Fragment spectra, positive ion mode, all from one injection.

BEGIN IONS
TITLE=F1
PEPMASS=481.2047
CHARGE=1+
481.2029 100 precursor
437.2140 19 C21H34NaO8+ loss of CO2
377.1932 2 C19H30NaO6+
289.0526 45 C9H14NaO9+
245.0622 2 C8H14NaO7+
END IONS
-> Ion C22H34NaO10+, likely [M+Na]+ of C22H34O10; structure open. Retention 5.3 min.
Ranked candidates for C22H34O10 [M+Na]+: CC1=CC(O)CC(C)(C)C1C=CC(C)OC1OC(COC(=O)CC(=O)O)C(O)C(O)C1O (in silico) (10%); CC1=C(C=CC(C)O)C(C)(C)CC(OC2OC(COC(=O)CC(=O)O)C(O)C(O)C2O)C1 (in silico) (4%); not listed (86%)

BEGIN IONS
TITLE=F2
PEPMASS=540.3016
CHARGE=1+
280.1434 7
229.1796 14 C13H25O3+
211.1685 29 C13H23O2+
193.1585 100 C13H21O+
175.1480 48 C13H19+
151.1480 53 C11H19+
145.0494 7 C6H9O4+
133.1012 6 C10H13+
133.0493 7 C5H9O4+
127.0389 12 C6H7O3+
119.0854 7 C9H11+
115.0391 17 C5H7O3+
109.1014 7 C8H13+
97.0286 11 C5H5O2+
95.0857 9 C7H11+
85.0288 12 C4H5O2+
81.0705 7 C6H9+
73.0290 10 C3H5O2+
END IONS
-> Ion C24H46NO12+, likely [M+NH4]+ of C24H42O12; structure open. Retention 5.3 min.

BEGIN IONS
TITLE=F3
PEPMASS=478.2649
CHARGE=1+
249.0595 23 C9H13O8+
231.0496 38 C9H11O7+
213.0400 7 C9H9O6+
195.1740 54 C13H23O+
195.1567 7
195.1371 13 C12H19O2+
177.1635 100 C13H21+
159.0292 6 C6H7O5+
145.0493 32 C6H9O4+
127.0390 61 C6H7O3+
121.1011 6 C9H13+
109.0286 10 C6H5O2+
105.0184 69 C3H5O4+
97.0286 12 C5H5O2+
95.0861 5 C7H11+
87.0080 13 C3H3O3+
85.0289 49 C4H5O2+
69.0340 6 C4H5O+
END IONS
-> Ion C22H40NO10+, likely [M+NH4]+ of C22H36O10; structure open. Retention 5.3 min.

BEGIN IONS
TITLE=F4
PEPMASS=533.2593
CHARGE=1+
533.2584 37 precursor
371.2057 10 C19H31O7+
209.1531 19 C13H21O2+
207.1377 5 C13H19O2+
193.1585 17 C13H21O+
191.1427 100 C13H19O+
175.1480 5 C13H19+
165.1272 24 C11H17O+
163.0597 7 C6H11O5+
145.0493 56 C6H9O4+
135.0803 14 C9H11O+
127.0389 33 C6H7O3+
109.0285 4 C6H5O2+
97.0287 18 C5H5O2+
91.0394 6 C3H7O3+
85.0288 60 C4H5O2+
69.0341 5 C4H5O+
END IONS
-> The ion is C25H41O12+. Retention 5.3 min.

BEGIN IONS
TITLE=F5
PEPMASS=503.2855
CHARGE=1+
271.0809 8 C12H15O7+
197.1895 8 C13H25O+
187.0595 11 C8H11O5+
179.1791 31 C13H23+
145.0491 16 C6H9O4+
137.1322 15 C10H17+
127.0389 100 C6H7O3+
123.1168 41 C9H15+
109.1014 27 C8H13+
109.0288 13 C6H5O2+
103.0391 24 C4H7O3+
99.0444 6 C5H7O2+
97.1014 10 C7H13+
95.0858 19 C7H11+
85.0288 23 C4H5O2+
83.0861 8 C6H11+
81.0707 11 C6H9+
81.0340 11 C5H5O+
END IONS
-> The ion is C25H43O10+. Retention 5.3 min.

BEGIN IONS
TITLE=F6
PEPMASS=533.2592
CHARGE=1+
533.2585 36 precursor
371.2058 11 C19H31O7+
353.1956 5 C19H29O6+
209.1534 19 C13H21O2+
207.1373 4 C13H19O2+
193.1586 16 C13H21O+
191.1428 100 C13H19O+
175.1478 5 C13H19+
165.1273 21 C11H17O+
163.0599 6 C6H11O5+
145.0494 54 C6H9O4+
135.0804 12 C9H11O+
127.0390 29 C6H7O3+
97.0287 17 C5H5O2+
91.0394 5 C3H7O3+
85.0289 59 C4H5O2+
69.0341 7 C4H5O+
END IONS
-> The ion is C25H41O12+. Retention 5.3 min.

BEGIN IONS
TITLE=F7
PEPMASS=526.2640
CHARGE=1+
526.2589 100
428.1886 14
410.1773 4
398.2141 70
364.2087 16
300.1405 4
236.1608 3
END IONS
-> Unassigned. Retention 5.4 min.

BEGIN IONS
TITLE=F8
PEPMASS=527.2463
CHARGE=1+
527.2464 100 precursor
509.2359 20 C24H38NaO10+ loss of H2O
483.2562 25 C23H40NaO9+ loss of CO2
465.2456 10 C23H38NaO8+ loss of CH2O3
441.2475 5
423.2308 2
365.2098 6
364.2090 2
349.2706 2 C20H38NaO3+
347.2212 1 C21H31O4+
289.0526 4 C9H14NaO9+
279.1937 5 C15H28NaO3+
273.1840 2
261.1829 2 C15H26NaO2+
255.1740 1 C18H23O+
245.0619 3 C8H14NaO7+
236.1621 2
127.0389 1 C6H7O3+
END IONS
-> Ion C24H40NaO11+, likely [M+Na]+ of C24H40O11; structure open. Retention 5.5 min.

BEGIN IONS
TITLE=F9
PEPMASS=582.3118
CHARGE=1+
241.1793 22 C14H25O3+
223.1689 100 C14H23O2+
195.1741 5 C13H23O+
167.1063 9 C10H15O2+
145.0497 9 C6H9O4+
127.0386 5 C6H7O3+
85.0288 11 C4H5O2+
END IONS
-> Ion C26H48NO13+, likely [M+NH4]+ of C26H44O13; structure open. Retention 5.5 min.

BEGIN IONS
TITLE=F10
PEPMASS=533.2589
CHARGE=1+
533.2587 52 precursor
371.2035 5
209.1533 29 C13H21O2+
193.1587 26 C13H21O+
191.1428 100 C13H19O+
175.1483 8 C13H19+
165.1272 49 C11H17O+
163.0601 8 C6H11O5+
145.0494 51 C6H9O4+
135.1166 4 C10H15+
135.0804 13 C9H11O+
127.0390 35 C6H7O3+
109.0285 6 C6H5O2+
97.0650 5 C6H9O+
97.0287 17 C5H5O2+
91.0392 4 C3H7O3+
85.0289 75 C4H5O2+
69.0341 6 C4H5O+
END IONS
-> The ion is C25H41O12+. Retention 5.5 min.

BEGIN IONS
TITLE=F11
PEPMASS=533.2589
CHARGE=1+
533.2603 61 precursor
435.6835 5
371.2679 5
209.1535 36 C13H21O2+
207.1382 8 C13H19O2+
193.1582 28 C13H21O+
191.1429 100 C13H19O+
175.1489 7 C13H19+
165.1271 46 C11H17O+
163.0598 8 C6H11O5+
145.0493 60 C6H9O4+
135.0801 19 C9H11O+
127.0389 32 C6H7O3+
109.0286 5 C6H5O2+
99.0445 6 C5H7O2+
97.0286 18 C5H5O2+
91.0395 6 C3H7O3+
85.0289 74 C4H5O2+
END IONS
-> The ion is C25H41O12+. Retention 5.6 min.

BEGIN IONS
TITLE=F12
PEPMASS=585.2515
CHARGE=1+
585.2487 71 precursor
347.0943 100 C12H20NaO10+
261.1458 65 C14H22NaO3+
203.0523 33 C6H12NaO6+
END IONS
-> The ion is C26H42NaO13+. Retention 5.6 min.

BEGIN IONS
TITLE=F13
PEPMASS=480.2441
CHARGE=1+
439.0990 20
409.1854 7 C21H29O8+ loss of H9NO3
305.1742 8 C18H25O4+
231.0497 13 C9H11O7+
229.0095 6
215.1637 8 C12H23O3+
197.1533 51 C12H21O2+
179.1428 100 C12H19O+
161.1322 50 C12H17+
145.0491 27 C6H9O4+
137.1322 8 C10H17+
127.0389 53 C6H7O3+
121.1012 6 C9H13+
109.0285 15 C6H5O2+
105.0183 28 C3H5O4+
97.0287 8 C5H5O2+
95.0859 11 C7H11+
85.0288 39 C4H5O2+
END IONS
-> Ion C21H38NO11+, likely [M+NH4]+ of C21H34O11; structure open. Retention 5.7 min.

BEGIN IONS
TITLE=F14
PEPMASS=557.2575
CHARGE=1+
557.2564 100 precursor
317.0839 26 C11H18NaO9+
263.1614 30 C14H24NaO3+
251.1631 2 C15H23O3+
127.0393 3 C6H7O3+
END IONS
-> Ion C25H42NaO12+, likely [M+Na]+ of C25H42O12; structure open. Retention 5.7 min.

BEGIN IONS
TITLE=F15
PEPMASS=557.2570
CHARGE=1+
557.2554 100 precursor
317.0838 29 C11H18NaO9+
263.1613 35 C14H24NaO3+
END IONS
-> Ion C25H42NaO12+, likely [M+Na]+ of C25H42O12; structure open. Class: Fatty Acyls. Retention 5.7 min.

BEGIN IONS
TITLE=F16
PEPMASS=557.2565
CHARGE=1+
557.2550 100 precursor
495.2545 2 C24H40NaO9+ loss of CH2O3
317.0838 26 C11H18NaO9+
263.1614 31 C14H24NaO3+
END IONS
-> Ion C25H42NaO12+, likely [M+Na]+ of C25H42O12; structure open. Retention 5.7 min.

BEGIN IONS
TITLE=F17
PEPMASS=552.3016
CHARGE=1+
307.1024 25 C12H19O9+
289.0915 9 C12H17O8+
271.0799 7 C12H15O7+
205.0708 11 C8H13O6+
193.1588 6 C13H21O+
187.0599 11 C8H11O5+
163.0599 100 C6H11O5+
145.0494 94 C6H9O4+
127.0390 73 C6H7O3+
109.0286 6 C6H5O2+
103.0392 55 C4H7O3+
97.0290 8 C5H5O2+
85.0289 50 C4H5O2+
END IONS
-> Ion C25H46NO12+, likely [M+NH4]+ of C25H42O12; structure open. Retention 5.8 min.

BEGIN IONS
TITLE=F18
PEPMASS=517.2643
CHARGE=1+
271.0807 4 C12H15O7+
187.0600 23 C8H11O5+
175.1483 5 C13H19+
151.1480 4 C11H19+
145.0493 12 C6H9O4+
127.0389 100 C6H7O3+
109.0285 16 C6H5O2+
103.0392 21 C4H7O3+
99.0443 9 C5H7O2+
95.0859 5 C7H11+
85.0288 18 C4H5O2+
81.0339 9 C5H5O+
END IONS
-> The ion is C25H41O11+. Retention 5.8 min.

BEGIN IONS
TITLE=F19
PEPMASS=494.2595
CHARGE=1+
318.0701 12
249.0600 12 C9H13O8+
231.0498 30 C9H11O7+
211.1697 18 C13H23O2+
193.1585 100 C13H21O+
175.1480 49 C13H19+
159.0283 13 C6H7O5+
151.1478 72 C11H19+
145.0494 28 C6H9O4+
133.1012 9 C10H13+
127.0389 57 C6H7O3+
109.1012 13 C8H13+
109.0287 12 C6H5O2+
105.0185 66 C3H5O4+
97.0288 12 C5H5O2+
95.0860 13 C7H11+
87.0081 12 C3H3O3+
85.0287 45 C4H5O2+
END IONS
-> Ion C22H40NO11+, likely [M+NH4]+ of C22H36O11; structure open. Retention 5.8 min.

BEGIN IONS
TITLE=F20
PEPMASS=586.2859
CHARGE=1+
389.1964 9 C22H29O6+
275.1913 8
275.1635 98 C17H23O3+
257.1527 29 C17H21O2+
219.1014 16 C13H15O3+
193.0859 54 C11H13O3+
179.0698 33 C10H11O3+
165.0545 100 C9H9O3+
151.0390 68 C8H7O3+
145.0495 8 C6H9O4+
127.0389 9 C6H7O3+
115.0395 27 C5H7O3+
107.0498 7 C7H7O+
97.0286 21 C5H5O2+
85.0288 12 C4H5O2+
73.0290 35 C3H5O2+
69.0338 8 C4H5O+
57.0343 9 C3H5O+
END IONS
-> Ion C28H44NO12+, likely [M+NH4]+ of C28H40O12; structure open. Retention 5.9 min.

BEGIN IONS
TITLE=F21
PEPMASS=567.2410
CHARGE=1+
567.2387 100 precursor
329.0836 45 C12H18NaO9+
261.1458 66 C14H22NaO3+
END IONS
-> Ion C26H40NaO12+, likely [M+Na]+ of C26H40O12; structure open. Retention 6.1 min.

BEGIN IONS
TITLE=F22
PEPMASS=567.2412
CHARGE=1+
567.2403 100 precursor
329.0838 44 C12H18NaO9+
261.1457 61 C14H22NaO3+
END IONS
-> Ion C26H40NaO12+, likely [M+Na]+ of C26H40O12; structure open. Retention 6.1 min.

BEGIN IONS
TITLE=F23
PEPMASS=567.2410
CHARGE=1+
567.2394 100 precursor
329.0839 41 C12H18NaO9+
261.1459 56 C14H22NaO3+
END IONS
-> Ion C26H40NaO12+, likely [M+Na]+ of C26H40O12; structure open. Retention 6.1 min.

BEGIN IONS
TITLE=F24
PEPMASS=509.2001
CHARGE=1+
509.1974 64 precursor
465.2092 18 C22H34NaO9+ loss of CO2
271.0421 5 C9H12NaO8+
261.1458 100 C14H22NaO3+
END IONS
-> Ion C23H34NaO11+, likely [M+Na]+ of C23H34O11; structure open. Retention 6.2 min.

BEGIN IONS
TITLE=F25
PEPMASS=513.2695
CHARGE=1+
351.2522 15 C21H35O4+
285.0976 6 C13H17O7+
259.2041 4
211.1689 10 C13H23O2+
193.1587 20 C13H21O+
175.1480 100 C13H19+
159.0650 96 C7H11O4+
141.0545 74 C7H9O3+
140.8698 4
135.1171 9 C10H15+
133.1010 33 C10H13+
127.0391 8 C6H7O3+
123.0440 15 C7H7O2+
119.0856 31 C9H11+
99.0808 8 C6H11O+
97.0288 7 C5H5O2+
95.0859 5 C7H11+
93.0700 4 C7H9+
END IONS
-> The ion is C26H41O10+. Retention 6.2 min.

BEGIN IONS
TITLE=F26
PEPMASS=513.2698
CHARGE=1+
513.2739 18 precursor
409.6629 8
396.9604 8
396.2604 8
351.2483 8
211.1691 11 C13H23O2+
193.1588 20 C13H21O+
175.1480 100 C13H19+
159.0650 100 C7H11O4+
141.0542 53 C7H9O3+
133.1011 32 C10H13+
127.0392 11 C6H7O3+
124.0729 7
123.0443 15 C7H7O2+
119.0854 29 C9H11+
109.0172 8
99.0806 7 C6H11O+
97.0287 7 C5H5O2+
END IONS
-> The ion is C26H41O10+. Retention 6.2 min.

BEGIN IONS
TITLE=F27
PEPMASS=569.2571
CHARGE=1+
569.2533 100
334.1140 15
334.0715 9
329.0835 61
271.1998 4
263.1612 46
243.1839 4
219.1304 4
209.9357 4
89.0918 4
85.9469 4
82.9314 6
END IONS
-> Not annotated. Retention 6.4 min.

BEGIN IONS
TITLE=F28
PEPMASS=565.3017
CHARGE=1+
550.5117 4
334.1148 14
317.2479 22 C21H33O2+
299.2369 100 C21H31O+
281.2263 34 C21H29+
185.1320 5 C14H17+
175.1483 8 C13H19+
173.1320 7 C13H17+
159.0283 4 C6H7O5+
149.1327 8 C11H17+
149.0960 10 C10H13O+
145.0493 8 C6H9O4+
135.0799 4 C9H11O+
127.0391 12 C6H7O3+
105.0186 6 C3H5O4+
97.0650 8 C6H9O+
85.0289 12 C4H5O2+
END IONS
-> Ion C30H45O10+, likely [M+H]+ of C30H44O10; structure open. Retention 6.4 min.

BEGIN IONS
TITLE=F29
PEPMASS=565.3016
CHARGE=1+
347.0941 8
317.2465 26 C21H33O2+
299.2366 100 C21H31O+
281.2259 37 C21H29+
203.1427 4 C14H19O+
175.1483 7 C13H19+
173.1322 6 C13H17+
159.0284 6 C6H7O5+
149.1329 7 C11H17+
149.0960 8 C10H13O+
135.0803 4 C9H11O+
127.0390 16 C6H7O3+
109.0651 5 C7H9O+
97.0654 5 C6H9O+
95.0859 6 C7H11+
85.0288 10 C4H5O2+
END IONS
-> Ion C30H45O10+, likely [M+H]+ of C30H44O10; structure open. Retention 6.4 min.

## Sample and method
Source: Tilia americana
Acquired on: Orbitrap Fusion
Study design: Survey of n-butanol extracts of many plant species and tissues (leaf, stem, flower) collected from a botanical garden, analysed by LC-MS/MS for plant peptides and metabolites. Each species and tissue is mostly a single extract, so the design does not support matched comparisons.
Material: leaf
Setting: botanical garden, adult live plants
Project: UM Matthaei botanical garden & Herbarium
